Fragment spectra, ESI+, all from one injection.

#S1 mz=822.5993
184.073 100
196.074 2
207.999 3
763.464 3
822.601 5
The ion is C47H85NO8P+. Class: Glycerophospholipids. tR 499 s. Collision energy 22.5.
Assigned peaks: 822.601 = precursor; 184.073 = C5H15NO4P+

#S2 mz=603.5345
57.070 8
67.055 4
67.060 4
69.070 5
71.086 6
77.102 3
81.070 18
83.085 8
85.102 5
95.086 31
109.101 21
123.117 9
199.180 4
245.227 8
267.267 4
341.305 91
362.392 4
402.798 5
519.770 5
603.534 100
The ion is C39H71O4+. Class: Glycerolipids. tR 499 s. Collision energy 22.5.
Assigned peaks: 603.534 = precursor; 341.305 = C21H41O3+; 267.267 = C18H35O+; 245.227 = C18H29+; 123.117 = C9H15+; 109.101 = C8H13+; 95.086 = C7H11+; 85.102 = C6H13+; 83.085 = C6H11+; 81.070 = C6H9+; 71.086 = C5H11+; 69.070 = C5H9+; 67.055 = C5H7+; 57.070 = C4H9+

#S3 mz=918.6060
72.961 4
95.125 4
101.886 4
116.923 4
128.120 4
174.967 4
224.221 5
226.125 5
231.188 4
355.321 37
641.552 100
phosphatidylinositol; PI 39:4; C48H85O13P; [M+NH4]+. Only the total of carbons and double bonds is known. tR 500 s. Collision energy 22.5.
Assigned peaks: 641.552 = C42H73O4+; 355.321 = C22H43O3+

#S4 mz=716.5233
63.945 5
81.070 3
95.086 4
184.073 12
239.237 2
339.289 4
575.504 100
The ion is C39H75NO8P+. Class: Glycerophospholipids. tR 500 s. Collision energy 22.5.
Assigned peaks: 575.504 = C37H67O4+; 339.289 = C21H39O3+; 184.073 = C5H15NO4P+

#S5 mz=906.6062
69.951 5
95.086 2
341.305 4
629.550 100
Fragments are those of a phosphatidylinositol. Mass fits PI 38:3, C47H85O13P, as [M+NH4]+. tR 500 s. Collision energy 22.5.
Assigned peaks: 629.550 = C41H73O4+; 341.305 = C21H41O3+

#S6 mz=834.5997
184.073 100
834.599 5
C48H85NO8P+; most likely C48H84NO8P as [M+H]+. No structure assigned. Class: Glycerophospholipids. tR 500 s. Collision energy 22.5.
Assigned peaks: 834.599 = precursor; 184.073 = C5H15NO4P+

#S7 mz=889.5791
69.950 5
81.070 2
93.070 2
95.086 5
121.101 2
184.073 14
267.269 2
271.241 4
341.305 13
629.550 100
C47H86O13P+; most likely C47H85O13P as [M+H]+. No structure assigned. Class: Glycerophospholipids. tR 501 s. Collision energy 22.5.
Assigned peaks: 629.550 = C41H73O4+; 341.305 = C21H41O3+; 184.073 = C9H12O4+•; 95.086 = C7H11+

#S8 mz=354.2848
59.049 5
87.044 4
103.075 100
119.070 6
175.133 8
C17H40NO6+; most likely C17H36O6 as [M+NH4]+. No structure assigned. Class: Organooxygen compounds. tR 502 s. Collision energy 22.5.
Structure candidates for C17H36O6 [M+NH4]+, most likely first: CCCCOCCOCCOCOCCOCCOCCCC: 24%; other: 76%
Assigned peaks: 175.133 = C9H19O3+; 119.070 = C5H11O3+; 103.075 = C5H11O2+; 87.044 = C4H7O2+; 59.049 = C3H7O+

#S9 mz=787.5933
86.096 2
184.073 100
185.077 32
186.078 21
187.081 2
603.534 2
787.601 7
The ion is C41H85N2NaO8P+. Another ion of the same compound would help confirm this. tR 502 s. Collision energy 22.5.

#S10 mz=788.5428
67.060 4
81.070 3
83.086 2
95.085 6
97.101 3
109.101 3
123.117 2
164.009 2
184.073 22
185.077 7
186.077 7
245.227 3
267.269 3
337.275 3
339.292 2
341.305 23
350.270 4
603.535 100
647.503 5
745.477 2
Level 3: PS 36:2 | C42H78NO10P | [M+H]+. tR 502 s. Collision energy 22.5.
Assigned peaks: 647.503 = C36H72O7P+; 603.535 = C39H71O4+; 341.305 = C21H41O3+; 95.085 = C7H11+

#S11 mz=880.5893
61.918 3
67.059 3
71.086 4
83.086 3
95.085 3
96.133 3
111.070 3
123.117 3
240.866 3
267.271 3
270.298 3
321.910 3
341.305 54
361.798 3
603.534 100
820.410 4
PI 36:2, C45H83O13P, [M+NH4]+; phosphatidylinositol by its class-specific fragments. tR 502 s. Collision energy 22.5.
Assigned peaks: 603.534 = C39H71O4+; 341.305 = C21H41O3+; 71.086 = C5H11+

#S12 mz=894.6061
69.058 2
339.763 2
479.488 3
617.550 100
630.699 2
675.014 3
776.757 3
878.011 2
PI 37:2, C46H85O13P, [M+NH4]+; phosphatidylinositol by its class-specific fragments. tR 504 s. Collision energy 22.5.
Assigned peaks: 617.550 = C40H73O4+

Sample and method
Species: Homo sapiens
Instrument: Thermo Q Exactive Orbitrap
Material: HepG2 cells
Method: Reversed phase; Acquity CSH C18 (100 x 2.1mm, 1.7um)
Treatment: untreated control
Strain: HepG2
Time: 24 h
Title: Monophasic lipidomics extraction in cancer cell line
